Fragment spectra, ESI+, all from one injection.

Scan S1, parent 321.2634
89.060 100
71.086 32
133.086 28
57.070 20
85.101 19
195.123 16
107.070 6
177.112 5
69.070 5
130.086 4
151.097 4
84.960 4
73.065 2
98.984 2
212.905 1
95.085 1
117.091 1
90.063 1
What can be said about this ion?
Ion formula C17H37O5+; adduct and structure open. Class: Organooxygen compounds. Retention time: 355 s.
Fragment ions: 195.123 C8H19O5+; 107.070 C4H11O3+; 85.101 C6H13+; 71.086 C5H11+; 69.070 C5H9+; 57.070 C4H9+

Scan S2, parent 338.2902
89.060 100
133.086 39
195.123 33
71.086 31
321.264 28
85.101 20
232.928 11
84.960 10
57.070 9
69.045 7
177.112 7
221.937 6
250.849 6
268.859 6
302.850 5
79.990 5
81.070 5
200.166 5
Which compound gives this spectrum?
Ion C17H40NO5+, likely [M+NH4]+ of C17H36O5; structure open. Retention time: 356 s.
Fragment ions: 321.264 C17H37O5+; 195.123 C8H19O5+; 85.101 C6H13+; 81.070 C6H9+; 71.086 C5H11+; 57.070 C4H9+
Chance of each structure for C17H36O5 [M+NH4]+: 2-[2-[2-(2-nonoxyethoxy)ethoxy]ethoxy]ethanol, CCCCCCCCCOCCOCCOCCOCCO, p=0.29; 2-[2-[2-[2-(7-methyloctoxy)ethoxy]ethoxy]ethoxy]ethanol, CC(C)CCCCCCOCCOCCOCCOCCO, p=0.18; 2-[2-[2-[2-(6-methyloctoxy)ethoxy]ethoxy]ethoxy]ethanol, CCC(C)CCCCCOCCOCCOCCOCCO, p=0.09; something else, p=0.44

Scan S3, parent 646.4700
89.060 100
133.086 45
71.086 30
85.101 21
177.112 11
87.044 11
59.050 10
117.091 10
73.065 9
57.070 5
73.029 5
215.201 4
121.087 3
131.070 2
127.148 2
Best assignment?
Ion C31H68NO12+, likely [M+NH4]+ of C31H64O12; structure open. Retention time: 357 s.
Fragment ions: 177.112 C8H17O4+; 133.086 C6H13O3+; 117.091 C6H13O2+; 89.060 C4H9O2+; 87.044 C4H7O2+; 85.101 C6H13+; 73.065 C4H9O+; 73.029 C3H5O2+; 71.086 C5H11+; 59.050 C3H7O+; 57.070 C4H9+
Chance of each structure for C31H64O12 [M+NH4]+: CCCCCCCCCOCCOCCOCCOCCOCCOCCOCCOCCOCCOCCOCCO, p=0.45; something else, p=0.55

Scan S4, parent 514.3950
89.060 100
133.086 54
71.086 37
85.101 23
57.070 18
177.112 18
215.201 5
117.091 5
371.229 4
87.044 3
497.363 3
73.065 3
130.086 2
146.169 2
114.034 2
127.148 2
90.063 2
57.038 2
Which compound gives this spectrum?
Ion C25H56NO9+, likely [M+NH4]+ of C25H52O9; structure open. Retention time: 358 s.
Fragment ions: 215.201 C13H27O2+; 177.112 C8H17O4+; 133.086 C6H13O3+; 117.091 C6H13O2+; 89.060 C4H9O2+; 85.101 C6H13+; 71.086 C5H11+; 57.070 C4H9+
Chance of each structure for C25H52O9 [M+NH4]+: CCCCCCCCCOCCOCCOCCOCCOCCOCCOCCOCCO, p=0.46; CC(C)CCCCCCOCCOCCOCCOCCOCCOCCOCCOCCO (in silico), p=0.03; something else, p=0.51

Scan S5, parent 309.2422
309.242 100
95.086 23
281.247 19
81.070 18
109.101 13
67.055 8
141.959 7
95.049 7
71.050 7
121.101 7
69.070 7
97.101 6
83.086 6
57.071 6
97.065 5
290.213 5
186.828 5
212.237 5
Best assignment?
Ion formula C19H33O3+; adduct and structure open. Retention time: 367 s.
Fragment ions: 309.242 precursor; 281.247 C18H33O2+; 121.101 C9H13+; 109.101 C8H13+; 97.101 C7H13+; 97.065 C6H9O+; 95.086 C7H11+; 95.049 C6H7O+; 83.086 C6H11+; 81.070 C6H9+; 71.050 C4H7O+; 69.070 C5H9+; 67.055 C5H7+; 57.071 C4H9+

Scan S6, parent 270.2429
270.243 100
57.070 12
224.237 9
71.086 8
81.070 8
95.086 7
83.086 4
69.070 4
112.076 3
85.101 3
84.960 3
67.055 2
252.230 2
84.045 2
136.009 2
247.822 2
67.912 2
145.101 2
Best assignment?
Ion formula C16H32NO2+; adduct and structure open. Retention time: 367 s.
Fragment ions: 270.243 precursor; 224.237 C15H30N+; 145.101 C11H13+; 112.076 C6H10NO+; 95.086 C7H11+; 85.101 C6H13+; 84.045 C4H6NO+; 83.086 C6H11+; 81.070 C6H9+; 71.086 C5H11+; 69.070 C5H9+; 67.055 C5H7+; 57.070 C4H9+

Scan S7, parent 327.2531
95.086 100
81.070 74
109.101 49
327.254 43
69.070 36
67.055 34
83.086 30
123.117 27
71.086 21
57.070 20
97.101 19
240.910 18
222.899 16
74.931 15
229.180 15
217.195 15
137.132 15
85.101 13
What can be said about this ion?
Ion formula C19H35O4+; adduct and structure open. Retention time: 373 s.
Fragment ions: 327.254 precursor; 229.180 C13H25O3+; 217.195 C16H25+; 137.132 C10H17+; 123.117 C9H15+; 109.101 C8H13+; 97.101 C7H13+; 95.086 C7H11+; 85.101 C6H13+; 83.086 C6H11+; 81.070 C6H9+; 71.086 C5H11+; 69.070 C5H9+; 67.055 C5H7+; 57.070 C4H9+

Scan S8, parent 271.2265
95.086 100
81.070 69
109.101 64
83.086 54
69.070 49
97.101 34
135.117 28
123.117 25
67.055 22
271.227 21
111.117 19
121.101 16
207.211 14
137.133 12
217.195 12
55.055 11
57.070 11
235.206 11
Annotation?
Ion formula C16H31O3+; adduct and structure open. Retention time: 375 s.
Fragment ions: 271.227 precursor; 235.206 C16H27O+; 217.195 C16H25+; 207.211 C15H27+; 137.133 C10H17+; 135.117 C10H15+; 123.117 C9H15+; 121.101 C9H13+; 111.117 C8H15+; 109.101 C8H13+; 97.101 C7H13+; 95.086 C7H11+; 83.086 C6H11+; 81.070 C6H9+; 69.070 C5H9+; 67.055 C5H7+; 57.070 C4H9+; 55.055 C4H7+

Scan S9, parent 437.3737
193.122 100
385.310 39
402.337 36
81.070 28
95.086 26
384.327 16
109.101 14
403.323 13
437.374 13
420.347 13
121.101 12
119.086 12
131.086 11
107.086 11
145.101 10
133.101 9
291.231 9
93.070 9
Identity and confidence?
Best ion formula, uncertain: C26H49N2O3+. Retention time: 378 s.
Fragment ions: 437.374 precursor; 420.347 C26H46NO3+; 402.337 C26H44NO2+; 384.327 C26H42NO+; 291.231 C19H31O2+; 193.122 C12H17O2+; 145.101 C11H13+; 133.101 C10H13+; 131.086 C10H11+; 121.101 C9H13+; 119.086 C9H11+; 109.101 C8H13+; 107.086 C8H11+; 95.086 C7H11+; 93.070 C7H9+; 81.070 C6H9+

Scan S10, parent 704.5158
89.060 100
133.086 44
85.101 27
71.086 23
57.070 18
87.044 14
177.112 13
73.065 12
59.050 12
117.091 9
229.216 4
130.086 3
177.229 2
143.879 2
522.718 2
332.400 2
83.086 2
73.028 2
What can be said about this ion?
Ion C34H74NO13+, likely [M+NH4]+ of C34H70O13; structure open. Class: Organooxygen compounds. Retention time: 378 s.
Fragment ions: 177.112 C8H17O4+; 133.086 C6H13O3+; 117.091 C6H13O2+; 89.060 C4H9O2+; 87.044 C4H7O2+; 85.101 C6H13+; 73.065 C4H9O+; 71.086 C5H11+; 59.050 C3H7O+; 57.070 C4H9+
Chance of each structure for C34H70O13 [M+NH4]+: CCCCCCCCCCOCCOCCOCCOCCOCCOCCOCCOCCOCCOCCOCCOCCO, p=0.52; something else, p=0.48

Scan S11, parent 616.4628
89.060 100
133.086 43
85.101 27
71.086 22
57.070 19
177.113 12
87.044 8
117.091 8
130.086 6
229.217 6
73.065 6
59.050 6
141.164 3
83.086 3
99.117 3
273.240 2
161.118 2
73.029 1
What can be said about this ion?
Ion formula C30H66NO11+; adduct and structure open. Retention time: 379 s.
Fragment ions: 229.217 C14H29O2+; 177.113 C8H17O4+; 133.086 C6H13O3+; 117.091 C6H13O2+; 89.060 C4H9O2+; 87.044 C4H7O2+; 85.101 C6H13+; 73.065 C4H9O+; 71.086 C5H11+; 59.050 C3H7O+; 57.070 C4H9+

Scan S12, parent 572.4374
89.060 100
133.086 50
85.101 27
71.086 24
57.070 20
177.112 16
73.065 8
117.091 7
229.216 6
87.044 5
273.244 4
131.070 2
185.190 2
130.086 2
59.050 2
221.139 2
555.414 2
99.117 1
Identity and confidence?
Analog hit: Polidocanol | CCCCCCCCCCCCOCCOCCOCCOCCOCCOCCOCCOCCOCCO | [M+NH4]+ | delta -28.0313 | -C2H4. Formula C28H58O10, [M+NH4]+. Reads as C2H4 fewer (chain two carbons shorter). Retention time: 379 s.
Fragment ions: 229.216 C14H29O2+; 221.139 C10H21O5+; 185.190 C12H25O+; 177.112 C8H17O4+; 133.086 C6H13O3+; 131.070 C6H11O3+; 117.091 C6H13O2+; 99.117 C7H15+; 89.060 C4H9O2+; 87.044 C4H7O2+; 85.101 C6H13+; 73.065 C4H9O+; 71.086 C5H11+; 57.070 C4H9+

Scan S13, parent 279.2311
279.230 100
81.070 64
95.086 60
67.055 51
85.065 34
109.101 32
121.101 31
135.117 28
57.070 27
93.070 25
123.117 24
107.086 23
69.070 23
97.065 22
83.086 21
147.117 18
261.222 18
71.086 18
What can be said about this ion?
Lipid FA 18:2;O (C18H32O3, [M+H-H2O]+), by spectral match. Only the carbons, unsaturation and extra oxygens of the chain are known. Retention time: 381 s.
Fragment ions: 279.230 precursor; 261.222 C18H29O+; 147.117 C11H15+; 135.117 C10H15+; 123.117 C9H15+; 121.101 C9H13+; 109.101 C8H13+; 107.086 C8H11+; 97.065 C6H9O+; 95.086 C7H11+; 93.070 C7H9+; 85.065 C5H9O+; 83.086 C6H11+; 81.070 C6H9+; 71.086 C5H11+; 69.070 C5H9+; 67.055 C5H7+; 57.070 C4H9+

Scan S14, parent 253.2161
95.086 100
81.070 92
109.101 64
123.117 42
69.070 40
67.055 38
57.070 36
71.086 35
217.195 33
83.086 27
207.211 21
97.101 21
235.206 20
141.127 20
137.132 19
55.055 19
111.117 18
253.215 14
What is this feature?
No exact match. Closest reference: 8-hydroxy-8-(3-octyloxiran-2-yl)octanoic acid, CCCCCCCCC1OC1C(O)CCCCCCC(=O)O ([M+H-2H2O]+ 279.2319), shifted by -26.0157 (-C2H2). Ion formula C16H29O2+. The link is tentative. Retention time: 394 s.
Fragment ions: 253.215 precursor; 235.206 C16H27O+; 217.195 C16H25+; 207.211 C15H27+; 141.127 C9H17O+; 137.132 C10H17+; 123.117 C9H15+; 111.117 C8H15+; 109.101 C8H13+; 97.101 C7H13+; 95.086 C7H11+; 83.086 C6H11+; 81.070 C6H9+; 71.086 C5H11+; 69.070 C5H9+; 67.055 C5H7+; 57.070 C4H9+; 55.055 C4H7+

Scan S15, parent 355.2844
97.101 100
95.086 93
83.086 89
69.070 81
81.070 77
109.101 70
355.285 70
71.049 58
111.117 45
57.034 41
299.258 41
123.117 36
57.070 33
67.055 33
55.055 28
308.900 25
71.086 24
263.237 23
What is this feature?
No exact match. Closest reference: MG 16:1 ([M+H-H2O]+ 311.2581), shifted by +44.0262 (+C2H4O). That gives C21H39O4+. Treat the relationship as a lead only. Retention time: 394 s.
Fragment ions: 355.285 precursor; 263.237 C18H31O+; 123.117 C9H15+; 111.117 C8H15+; 109.101 C8H13+; 97.101 C7H13+; 95.086 C7H11+; 83.086 C6H11+; 81.070 C6H9+; 71.086 C5H11+; 71.049 C4H7O+; 69.070 C5H9+; 67.055 C5H7+; 57.070 C4H9+; 57.034 C3H5O+; 55.055 C4H7+

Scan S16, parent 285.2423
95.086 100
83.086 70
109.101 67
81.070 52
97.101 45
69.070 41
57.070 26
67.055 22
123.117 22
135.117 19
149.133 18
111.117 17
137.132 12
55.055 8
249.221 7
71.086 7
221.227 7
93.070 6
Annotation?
Ion formula C17H33O3+; adduct and structure open. Retention time: 398 s.
Fragment ions: 249.221 C17H29O+; 221.227 C16H29+; 149.133 C11H17+; 137.132 C10H17+; 135.117 C10H15+; 123.117 C9H15+; 111.117 C8H15+; 109.101 C8H13+; 97.101 C7H13+; 95.086 C7H11+; 93.070 C7H9+; 83.086 C6H11+; 81.070 C6H9+; 71.086 C5H11+; 69.070 C5H9+; 67.055 C5H7+; 57.070 C4H9+; 55.055 C4H7+

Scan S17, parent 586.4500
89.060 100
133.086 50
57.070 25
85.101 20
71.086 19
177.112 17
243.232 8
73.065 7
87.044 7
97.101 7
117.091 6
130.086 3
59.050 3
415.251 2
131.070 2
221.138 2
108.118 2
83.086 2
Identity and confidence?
Ion C29H64NO10+, likely [M+NH4]+ of C29H60O10; structure open. Retention time: 402 s.
Fragment ions: 243.232 C15H31O2+; 177.112 C8H17O4+; 133.086 C6H13O3+; 117.091 C6H13O2+; 97.101 C7H13+; 89.060 C4H9O2+; 87.044 C4H7O2+; 85.101 C6H13+; 73.065 C4H9O+; 71.086 C5H11+; 57.070 C4H9+
Chance of each structure for C29H60O10 [M+NH4]+: CCCCCCCCCCCOCCOCCOCCOCCOCCOCCOCCOCCOCCO, p=0.58; something else, p=0.42

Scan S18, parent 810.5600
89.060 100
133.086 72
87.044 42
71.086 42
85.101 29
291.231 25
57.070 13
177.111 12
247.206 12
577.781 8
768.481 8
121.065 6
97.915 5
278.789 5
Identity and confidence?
Ion C41H80NO14+, likely [M+NH4]+ of C41H76O14; structure open. Retention time: 409 s.
Fragment ions: 291.231 C19H31O2+; 247.206 C17H27O+; 177.111 C8H17O4+; 133.086 C6H13O3+; 121.065 C8H9O+; 89.060 C4H9O2+; 87.044 C4H7O2+; 85.101 C6H13+; 71.086 C5H11+; 57.070 C4H9+
Chance of each structure for C41H76O14 [M+NH4]+: CCCCCCCCCc1ccc(OCCOCCOCCOCCOCCOCCOCCOCCOCCOCCOCCOCCOCCO)cc1, p=0.46; CCCCCCC(C)(C)c1ccc(OCCOCCOCCOCCOCCOCCOCCOCCOCCOCCOCCOCCOCCO)cc1, p=0.07; CCC(C)CCC(CC)c1ccc(OCCOCCOCCOCCOCCOCCOCCOCCOCCOCCOCCOCCOCCO)cc1, p=0.05; CCCCCC(C)(CC)c1ccc(OCCOCCOCCOCCOCCOCCOCCOCCOCCOCCOCCOCCOCCO)cc1, p=0.04; something else, p=0.38

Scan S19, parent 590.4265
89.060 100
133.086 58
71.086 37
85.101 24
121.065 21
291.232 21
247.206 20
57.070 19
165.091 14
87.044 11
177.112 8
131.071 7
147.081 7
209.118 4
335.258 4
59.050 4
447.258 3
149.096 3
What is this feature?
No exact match. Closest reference: Nonoxynol-9, CCCCCCCCCc1ccc(OCCOCCOCCOCCOCCOCCOCCOCCOCCO)cc1 ([M+NH4]+ 634.4525), shifted by -44.0262 (-C2H4O). That gives C31H56O9 ([M+NH4]+). Retention time: 413 s.
Fragment ions: 447.258 C22H39O9+; 291.232 C19H31O2+; 247.206 C17H27O+; 165.091 C10H13O2+; 149.096 C10H13O+; 147.081 C10H11O+; 131.071 C6H11O3+; 121.065 C8H9O+; 87.044 C4H7O2+; 85.101 C6H13+; 71.086 C5H11+; 57.070 C4H9+

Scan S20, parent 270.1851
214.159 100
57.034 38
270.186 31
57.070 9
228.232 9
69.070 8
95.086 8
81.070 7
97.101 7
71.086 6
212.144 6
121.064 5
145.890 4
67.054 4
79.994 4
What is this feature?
Ion C18H24NO+, likely [M+H]+ of C18H23NO; structure open. Retention time: 416 s.
Fragment ions: 270.186 precursor; 214.159 C15H20N+; 212.144 C15H18N+; 121.064 C8H9O+; 97.101 C7H13+; 95.086 C7H11+; 81.070 C6H9+; 71.086 C5H11+; 69.070 C5H9+; 57.070 C4H9+; 57.034 C3H5O+

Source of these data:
Instrument: Q Exactive
Run type: blank
Method: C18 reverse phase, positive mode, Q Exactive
Title: ONR Primary - plasma
MassIVE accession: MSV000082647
